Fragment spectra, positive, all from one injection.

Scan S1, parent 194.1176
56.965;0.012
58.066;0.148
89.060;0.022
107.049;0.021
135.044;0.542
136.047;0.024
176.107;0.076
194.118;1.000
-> Likely formula C11H16NO2 ([M]+, ion C11H16NO2+). (p = 0.87). Observed at 206 s.
Peaks:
58.066 = C3H8N+ (C8H8O2 lost)
135.044 = C8H7O2+ (C3H9N lost)
176.107 = C11H14NO+ (H2O lost)
194.118 = C11H16NO2+ (precursor)
Candidates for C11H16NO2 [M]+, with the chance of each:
(4-carboxyphenyl)methyl-trimethylazanium, C[N+](C)(C)Cc1ccc(C(=O)O)cc1: 0.57
(3-carboxyphenyl)methyl-trimethylazanium, C[N+](C)(C)Cc1cccc(C(=O)O)c1: 0.06
not listed: 0.37

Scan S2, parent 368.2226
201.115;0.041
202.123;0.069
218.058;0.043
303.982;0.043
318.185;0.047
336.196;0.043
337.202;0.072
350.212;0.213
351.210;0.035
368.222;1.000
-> Composition C23H30NO3+; not identified further. (p = 0.99). Observed at 179 s.
Peaks:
201.115 = C13H15NO+•
202.123 = C13H16NO+ (C10H14O2 lost)
318.185 = C22H24NO+ (CH6O2 lost)
336.196 = C22H26NO2+ (CH4O lost)
350.212 = C23H28NO2+ (H2O lost)
368.222 = C23H30NO3+ (precursor)

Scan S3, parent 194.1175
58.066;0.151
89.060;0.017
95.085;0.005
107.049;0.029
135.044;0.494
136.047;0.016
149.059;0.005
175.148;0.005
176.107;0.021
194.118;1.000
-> Likely formula C11H16NO2 ([M]+, ion C11H16NO2+). (p = 0.88). Observed at 194 s.
Peaks:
58.066 = C3H8N+ (C8H8O2 lost)
107.049 = C7H7O+ (C4H9NO lost)
135.044 = C8H7O2+ (C3H9N lost)
176.107 = C11H14NO+ (H2O lost)
194.118 = C11H16NO2+ (precursor)
Candidates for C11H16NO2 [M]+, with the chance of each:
(4-carboxyphenyl)methyl-trimethylazanium, C[N+](C)(C)Cc1ccc(C(=O)O)cc1: 0.57
(3-carboxyphenyl)methyl-trimethylazanium, C[N+](C)(C)Cc1cccc(C(=O)O)c1: 0.06
not listed: 0.37

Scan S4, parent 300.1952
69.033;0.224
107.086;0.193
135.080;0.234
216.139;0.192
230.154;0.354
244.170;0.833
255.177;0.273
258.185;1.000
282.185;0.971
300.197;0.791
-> Ion formula probably C19H26NO2+. (p = 0.84). Observed at 231 s.
Peaks:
69.033 = C4H5O+
107.086 = C8H11+ (C11H15NO2 lost)
135.080 = C9H11O+ (C10H15NO lost)
216.139 = C14H18NO+ (C5H8O lost)
230.154 = C15H20NO+ (C4H6O lost)
244.170 = C16H22NO+ (C3H4O lost)
258.185 = C17H24NO+ (C2H2O lost)
282.185 = C19H24NO+ (H2O lost)
300.197 = C19H26NO2+ (precursor)

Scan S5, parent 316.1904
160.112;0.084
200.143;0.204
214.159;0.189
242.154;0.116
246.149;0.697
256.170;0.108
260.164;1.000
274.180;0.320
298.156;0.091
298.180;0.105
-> Composition C19H26NO3+; not identified further. (p = 1.00). Observed at 207 s.
Peaks:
160.112 = C11H14N+ (C8H12O3 lost)
200.143 = C14H18N+ (C5H8O3 lost)
214.159 = C15H20N+ (C4H6O3 lost)
242.154 = C16H20NO+ (C3H6O2 lost)
246.149 = C15H20NO2+ (C4H6O lost)
256.170 = C17H22NO+ (C2H4O2 lost)
260.164 = C16H22NO2+ (C3H4O lost)
274.180 = C17H24NO2+ (C2H2O lost)
298.180 = C19H24NO2+ (H2O lost)

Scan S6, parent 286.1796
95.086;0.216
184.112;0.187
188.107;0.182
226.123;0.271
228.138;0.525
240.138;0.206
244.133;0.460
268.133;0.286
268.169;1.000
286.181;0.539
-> Ion formula probably C18H24NO2+. (p = 0.85). Observed at 192 s.
Peaks:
95.086 = C7H11+ (C11H13NO2 lost)
184.112 = C13H14N+ (C5H10O2 lost)
188.107 = C12H14NO+ (C6H10O lost)
226.123 = C15H16NO+ (C3H8O lost)
228.138 = C15H18NO+ (C3H6O lost)
240.138 = C16H18NO+ (C2H6O lost)
244.133 = C15H18NO2+ (C3H6 lost)
268.169 = C18H22NO+ (H2O lost)
286.181 = C18H24NO2+ (precursor)

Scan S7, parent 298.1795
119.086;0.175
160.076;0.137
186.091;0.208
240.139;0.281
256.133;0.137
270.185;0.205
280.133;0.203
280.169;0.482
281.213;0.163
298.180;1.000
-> Composition C19H24NO2+; not identified further. (p = 1.00). Observed at 193 s.
Peaks:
119.086 = C9H11+ (C10H13NO2 lost)
160.076 = C10H10NO+ (C9H14O lost)
186.091 = C12H12NO+ (C7H12O lost)
240.139 = C16H18NO+ (C3H6O lost)
256.133 = C16H18NO2+ (C3H6 lost)
270.185 = C18H24NO+ (CO lost)
280.169 = C19H22NO+ (H2O lost)
298.180 = C19H24NO2+ (precursor)

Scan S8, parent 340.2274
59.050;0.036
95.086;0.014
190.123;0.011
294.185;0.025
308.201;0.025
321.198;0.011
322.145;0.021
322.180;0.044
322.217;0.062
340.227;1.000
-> Composition C22H30NO2+; not identified further. (p = 0.93). Observed at 167 s.
Peaks:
59.050 = C3H7O+
95.086 = C7H11+
190.123 = C12H16NO+ (C10H14O lost)
294.185 = C20H24NO+ (C2H6O lost)
308.201 = C21H26NO+ (CH4O lost)
322.217 = C22H28NO+ (H2O lost)
340.227 = C22H30NO2+ (precursor)

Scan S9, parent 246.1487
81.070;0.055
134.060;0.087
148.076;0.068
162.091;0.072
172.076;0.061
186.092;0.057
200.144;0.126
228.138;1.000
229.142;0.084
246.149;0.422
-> Composition C15H20NO2+; not identified further. (p = 1.00). Observed at 163 s.
Peaks:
81.070 = C6H9+ (C9H11NO2 lost)
134.060 = C8H8NO+ (C7H12O lost)
148.076 = C9H10NO+ (C6H10O lost)
162.091 = C10H12NO+ (C5H8O lost)
172.076 = C11H10NO+ (C4H10O lost)
186.092 = C12H12NO+ (C3H8O lost)
200.144 = C14H18N+ (CH2O2 lost)
228.138 = C15H18NO+ (H2O lost)
246.149 = C15H20NO2+ (precursor)

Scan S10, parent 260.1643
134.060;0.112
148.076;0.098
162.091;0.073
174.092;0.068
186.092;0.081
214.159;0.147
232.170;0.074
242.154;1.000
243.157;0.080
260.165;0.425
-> Composition C16H22NO2+; not identified further. (p = 1.00). Observed at 179 s.
Peaks:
134.060 = C8H8NO+ (C8H14O lost)
148.076 = C9H10NO+ (C7H12O lost)
162.091 = C10H12NO+ (C6H10O lost)
174.092 = C11H12NO+ (C5H10O lost)
186.092 = C12H12NO+ (C4H10O lost)
214.159 = C15H20N+ (CH2O2 lost)
232.170 = C15H22NO+ (CO lost)
242.154 = C16H20NO+ (H2O lost)
260.165 = C16H22NO2+ (precursor)

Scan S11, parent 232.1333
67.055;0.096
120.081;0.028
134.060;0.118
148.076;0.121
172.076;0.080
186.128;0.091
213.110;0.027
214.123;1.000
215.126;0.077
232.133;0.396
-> Likely formula C14H17NO2 ([M+H]+, ion C14H18NO2+). (p = 0.95). Observed at 140 s.
Peaks:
67.055 = C5H7+ (C9H11NO2 lost)
134.060 = C8H8NO+ (C6H10O lost)
148.076 = C9H10NO+ (C5H8O lost)
172.076 = C11H10NO+ (C3H8O lost)
186.128 = C13H16N+ (CH2O2 lost)
214.123 = C14H16NO+ (H2O lost)
232.133 = C14H18NO2+ (precursor)

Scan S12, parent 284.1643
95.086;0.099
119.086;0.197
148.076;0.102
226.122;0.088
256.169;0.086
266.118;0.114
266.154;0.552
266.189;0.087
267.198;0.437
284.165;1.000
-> Composition C18H22NO2+; not identified further. (p = 0.97). Observed at 178 s.
Peaks:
95.086 = C7H11+ (C11H11NO2 lost)
119.086 = C9H11+ (C9H11NO2 lost)
148.076 = C9H10NO+ (C9H12O lost)
226.122 = C15H16NO+ (C3H6O lost)
256.169 = C17H22NO+ (CO lost)
266.154 = C18H20NO+ (H2O lost)
284.165 = C18H22NO2+ (precursor)

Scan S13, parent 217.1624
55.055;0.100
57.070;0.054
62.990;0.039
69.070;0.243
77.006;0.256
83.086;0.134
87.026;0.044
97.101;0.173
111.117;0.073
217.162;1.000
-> Likely formula C12H24OS ([M+H]+, ion C12H25OS+). (p = 0.93). Observed at 230 s.
Peaks:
55.055 = C4H7+ (C8H18OS lost)
57.070 = C4H9+ (C8H16OS lost)
62.990 = CH3OS+ (C11H22 lost)
69.070 = C5H9+ (C7H16OS lost)
77.006 = C2H5OS+ (C10H20 lost)
83.086 = C6H11+ (C6H14OS lost)
87.026 = C4H7S+ (C8H18O lost)
97.101 = C7H13+ (C5H12OS lost)
111.117 = C8H15+ (C4H10OS lost)
217.162 = C12H25OS+ (precursor)
Candidates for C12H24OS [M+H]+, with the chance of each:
CCCCCCCCCCCC=S=O (in silico): 0.10
not listed: 0.90

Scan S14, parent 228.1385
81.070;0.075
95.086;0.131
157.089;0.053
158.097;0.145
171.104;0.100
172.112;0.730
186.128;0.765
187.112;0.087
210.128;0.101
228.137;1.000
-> Composition C15H18NO+; not identified further. (p = 1.00). Observed at 190 s.
Peaks:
81.070 = C6H9+ (C9H9NO lost)
95.086 = C7H11+ (C8H7NO lost)
158.097 = C11H12N+ (C4H6O lost)
171.104 = C12H13N+•
172.112 = C12H14N+ (C3H4O lost)
186.128 = C13H16N+ (C2H2O lost)
187.112 = C13H15O+ (C2H3N lost)
210.128 = C15H16N+ (H2O lost)
228.137 = C15H18NO+ (precursor)

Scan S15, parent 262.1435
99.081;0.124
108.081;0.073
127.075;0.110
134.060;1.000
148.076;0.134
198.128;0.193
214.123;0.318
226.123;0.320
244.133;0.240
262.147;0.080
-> Composition C15H20NO3+; not identified further. (p = 1.00). Observed at 139 s.
Peaks:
99.081 = C6H11O+ (C9H9NO2 lost)
108.081 = C7H10N+ (C8H10O3 lost)
127.075 = C7H11O2+ (C8H9NO lost)
134.060 = C8H8NO+ (C7H12O2 lost)
148.076 = C9H10NO+ (C6H10O2 lost)
198.128 = C14H16N+ (CH2O2 + H2O lost)
214.123 = C14H16NO+ (CH4O2 lost)
226.123 = C15H16NO+ (2 H2O lost)
244.133 = C15H18NO2+ (H2O lost)

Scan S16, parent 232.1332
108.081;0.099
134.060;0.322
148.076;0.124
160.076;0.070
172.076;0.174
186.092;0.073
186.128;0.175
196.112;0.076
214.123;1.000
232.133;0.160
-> Composition C14H18NO2+; not identified further. (p = 1.00). Observed at 154 s.
Peaks:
108.081 = C7H10N+ (C7H8O2 lost)
134.060 = C8H8NO+ (C6H10O lost)
148.076 = C9H10NO+ (C5H8O lost)
160.076 = C10H10NO+ (C4H8O lost)
172.076 = C11H10NO+ (C3H8O lost)
186.092 = C12H12NO+ (C2H6O lost)
186.128 = C13H16N+ (CH2O2 lost)
196.112 = C14H14N+ (2 H2O lost)
214.123 = C14H16NO+ (H2O lost)
232.133 = C14H18NO2+ (precursor)

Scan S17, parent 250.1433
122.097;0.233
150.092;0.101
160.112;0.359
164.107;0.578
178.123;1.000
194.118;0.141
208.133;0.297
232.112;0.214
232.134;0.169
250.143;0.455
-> Composition C14H20NO3+; not identified further. (p = 0.99). Observed at 160 s.
Peaks:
122.097 = C8H12N+ (C6H8O3 lost)
150.092 = C9H12NO+ (C5H8O2 lost)
160.112 = C11H14N+ (C3H6O3 lost)
164.107 = C10H14NO+ (C4H6O2 lost)
178.123 = C11H16NO+ (C3H4O2 lost)
194.118 = C11H16NO2+ (C3H4O lost)
208.133 = C12H18NO2+ (C2H2O lost)
232.134 = C14H18NO2+ (H2O lost)
250.143 = C14H20NO3+ (precursor)

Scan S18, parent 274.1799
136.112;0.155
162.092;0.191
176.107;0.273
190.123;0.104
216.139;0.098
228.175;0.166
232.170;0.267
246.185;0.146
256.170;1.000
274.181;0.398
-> Composition C17H24NO2+; not identified further. (p = 0.99). Observed at 200 s.
Peaks:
136.112 = C9H14N+ (C8H10O2 lost)
162.092 = C10H12NO+ (C7H12O lost)
176.107 = C11H14NO+ (C6H10O lost)
190.123 = C12H16NO+ (C5H8O lost)
216.139 = C14H18NO+ (C3H6O lost)
228.175 = C16H22N+ (CH2O2 lost)
232.170 = C15H22NO+ (C2H2O lost)
246.185 = C16H24NO+ (CO lost)
256.170 = C17H22NO+ (H2O lost)
274.181 = C17H24NO2+ (precursor)

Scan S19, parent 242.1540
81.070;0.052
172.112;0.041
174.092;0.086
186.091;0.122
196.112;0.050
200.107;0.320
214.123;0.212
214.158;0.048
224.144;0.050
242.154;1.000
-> Composition C16H20NO+; not identified further. (p = 0.98). Observed at 196 s.
Peaks:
81.070 = C6H9+ (C10H11NO lost)
172.112 = C12H14N+ (C4H6O lost)
174.092 = C11H12NO+ (C5H8 lost)
186.091 = C12H12NO+ (C4H8 lost)
196.112 = C14H14N+ (C2H6O lost)
200.107 = C13H14NO+ (C3H6 lost)
214.123 = C14H16NO+ (C2H4 lost)
224.144 = C16H18N+ (H2O lost)
242.154 = C16H20NO+ (precursor)

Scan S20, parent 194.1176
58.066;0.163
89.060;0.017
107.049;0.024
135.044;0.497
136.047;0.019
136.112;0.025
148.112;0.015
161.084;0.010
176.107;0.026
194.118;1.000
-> Composition C11H16NO2+; not identified further. (p = 1.00). Observed at 139 s.
Peaks:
58.066 = C3H8N+ (C8H8O2 lost)
107.049 = C7H7O+ (C4H9NO lost)
135.044 = C8H7O2+ (C3H9N lost)
136.112 = C9H14N+ (C2H2O2 lost)
176.107 = C11H14NO+ (H2O lost)
194.118 = C11H16NO2+ (precursor)

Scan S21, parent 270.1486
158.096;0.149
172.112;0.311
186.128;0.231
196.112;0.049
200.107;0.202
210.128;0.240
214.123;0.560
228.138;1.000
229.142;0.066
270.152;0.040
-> Composition C17H20NO2+; not identified further. (p = 0.98). Observed at 193 s.
Peaks:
158.096 = C11H12N+ (C6H8O2 lost)
172.112 = C12H14N+ (C5H6O2 lost)
186.128 = C13H16N+ (C4H4O2 lost)
196.112 = C14H14N+ (C3H6O2 lost)
200.107 = C13H14NO+ (C4H6O lost)
210.128 = C15H16N+ (C2H4O2 lost)
214.123 = C14H16NO+ (C3H4O lost)
228.138 = C15H18NO+ (C2H2O lost)

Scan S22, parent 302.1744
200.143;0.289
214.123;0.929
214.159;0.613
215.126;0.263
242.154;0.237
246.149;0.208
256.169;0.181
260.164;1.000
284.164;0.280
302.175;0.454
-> Likely formula C18H23NO3 ([M+H]+, ion C18H24NO3+). (p = 0.82). Observed at 181 s.
Peaks:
200.143 = C14H18N+ (C4H6O3 lost)
214.123 = C14H16NO+ (C4H8O2 lost)
214.159 = C15H20N+ (C3H4O3 lost)
242.154 = C16H20NO+ (C2H4O2 lost)
246.149 = C15H20NO2+ (C3H4O lost)
256.169 = C17H22NO+ (CH2O2 lost)
260.164 = C16H22NO2+ (C2H2O lost)
284.164 = C18H22NO2+ (H2O lost)
302.175 = C18H24NO3+ (precursor)

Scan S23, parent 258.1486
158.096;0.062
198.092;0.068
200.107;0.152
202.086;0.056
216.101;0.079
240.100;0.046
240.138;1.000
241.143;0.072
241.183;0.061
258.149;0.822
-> Composition C16H20NO2+; not identified further. (p = 0.99). Observed at 156 s.
Peaks:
158.096 = C11H12N+ (C5H8O2 lost)
198.092 = C13H12NO+ (C3H8O lost)
200.107 = C13H14NO+ (C3H6O lost)
202.086 = C12H12NO2+ (C4H8 lost)
216.101 = C13H14NO2+ (C3H6 lost)
240.138 = C16H18NO+ (H2O lost)
258.149 = C16H20NO2+ (precursor)

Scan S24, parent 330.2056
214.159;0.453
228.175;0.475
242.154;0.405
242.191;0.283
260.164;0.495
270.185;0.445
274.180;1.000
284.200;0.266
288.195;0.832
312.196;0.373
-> Composition C20H28NO3+; not identified further. (p = 0.98). Observed at 215 s.
Peaks:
214.159 = C15H20N+ (C5H8O3 lost)
228.175 = C16H22N+ (C4H6O3 lost)
242.154 = C16H20NO+ (C4H8O2 lost)
242.191 = C17H24N+ (C3H4O3 lost)
260.164 = C16H22NO2+ (C4H6O lost)
270.185 = C18H24NO+ (C2H4O2 lost)
274.180 = C17H24NO2+ (C3H4O lost)
288.195 = C18H26NO2+ (C2H2O lost)
312.196 = C20H26NO2+ (H2O lost)

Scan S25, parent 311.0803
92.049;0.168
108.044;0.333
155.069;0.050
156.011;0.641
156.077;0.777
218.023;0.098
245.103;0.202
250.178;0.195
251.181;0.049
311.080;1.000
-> Level 2: Sulfadimethoxine | C12H14N4O4S | [M+H]+ | COc1cc(NS(=O)(=O)c2ccc(N)cc2)nc(OC)n1 Alternative with the same formula: Sulfadoxine (COc1ncnc(NS(=O)(=O)c2ccc(N)cc2)c1OC). Class: Benzenoids / Benzene and substituted derivatives. Observed at 154 s.
Peaks:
92.049 = C6H6N+
108.044 = C6H6NO+
156.011 = C6H6NO2S+ (C6H9N3O2 lost)
156.077 = C6H10N3O2+ (C6H5NO2S lost)
218.023 = C6H8N3O4S+ (C6H7N lost)
245.103 = C12H13N4O2+ (H2O2S lost)
311.080 = C12H15N4O4S+ (precursor)

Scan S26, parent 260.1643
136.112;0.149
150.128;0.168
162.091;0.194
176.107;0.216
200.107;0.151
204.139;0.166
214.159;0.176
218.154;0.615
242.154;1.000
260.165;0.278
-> Composition C16H22NO2+; not identified further. (p = 1.00). Observed at 189 s.
Peaks:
136.112 = C9H14N+ (C7H8O2 lost)
150.128 = C10H16N+ (C6H6O2 lost)
162.091 = C10H12NO+ (C6H10O lost)
176.107 = C11H14NO+ (C5H8O lost)
200.107 = C13H14NO+ (C3H8O lost)
204.139 = C13H18NO+ (C3H4O lost)
214.159 = C15H20N+ (CH2O2 lost)
218.154 = C14H20NO+ (C2H2O lost)
242.154 = C16H20NO+ (H2O lost)
260.165 = C16H22NO2+ (precursor)

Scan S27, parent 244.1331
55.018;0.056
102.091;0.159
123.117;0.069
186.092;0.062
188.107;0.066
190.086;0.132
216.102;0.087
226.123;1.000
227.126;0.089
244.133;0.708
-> Composition C15H18NO2+; not identified further. (p = 0.96). Observed at 141 s.
Peaks:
55.018 = C3H3O+ (C12H15NO lost)
102.091 = C5H12NO+ (C10H6O lost)
123.117 = C9H15+ (C6H3NO2 lost)
186.092 = C12H12NO+ (C3H6O lost)
188.107 = C12H14NO+ (C3H4O lost)
190.086 = C11H12NO2+ (C4H6 lost)
216.102 = C13H14NO2+ (C2H4 lost)
226.123 = C15H16NO+ (H2O lost)
244.133 = C15H18NO2+ (precursor)

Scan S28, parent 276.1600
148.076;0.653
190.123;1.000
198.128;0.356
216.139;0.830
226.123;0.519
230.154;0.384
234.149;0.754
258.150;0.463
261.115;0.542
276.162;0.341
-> Likely formula C16H21NO3 ([M+H]+, ion C16H22NO3+). (p = 0.83). Observed at 169 s.
Peaks:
148.076 = C9H10NO+ (C7H12O2 lost)
190.123 = C12H16NO+ (C4H6O2 lost)
198.128 = C14H16N+ (C2H6O3 lost)
216.139 = C14H18NO+ (C2H4O2 lost)
226.123 = C15H16NO+ (CH6O2 lost)
230.154 = C15H20NO+ (CH2O2 lost)
234.149 = C14H20NO2+ (C2H2O lost)
258.150 = C16H20NO2+ (H2O lost)
276.162 = C16H22NO3+ (precursor)

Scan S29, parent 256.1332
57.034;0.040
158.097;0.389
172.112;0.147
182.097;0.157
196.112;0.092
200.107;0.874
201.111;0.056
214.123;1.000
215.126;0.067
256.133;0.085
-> Composition C16H18NO2+; not identified further. (p = 1.00). Observed at 174 s.
Peaks:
158.097 = C11H12N+ (C5H6O2 lost)
172.112 = C12H14N+ (C4H4O2 lost)
182.097 = C13H12N+ (C3H6O2 lost)
196.112 = C14H14N+ (C2H4O2 lost)
200.107 = C13H14NO+ (C3H4O lost)
214.123 = C14H16NO+ (C2H2O lost)
256.133 = C16H18NO2+ (precursor)

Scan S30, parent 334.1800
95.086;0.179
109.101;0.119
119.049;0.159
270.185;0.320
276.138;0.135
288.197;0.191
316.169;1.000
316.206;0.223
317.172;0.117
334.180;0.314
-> Ion formula probably C22H24NO2+. (p = 0.81). Observed at 211 s.
Peaks:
95.086 = C7H11+
109.101 = C8H13+
119.049 = C8H7O+
276.138 = C19H18NO+ (C3H6O lost)
316.169 = C22H22NO+ (H2O lost)
334.180 = C22H24NO2+ (precursor)

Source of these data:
Source given for the study: environmental samples
Acquired on: Q Exactive
Preparation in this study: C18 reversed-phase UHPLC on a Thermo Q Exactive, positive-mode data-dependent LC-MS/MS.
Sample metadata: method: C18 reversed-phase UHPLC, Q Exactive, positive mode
Project: EMP 500 Metabolomics
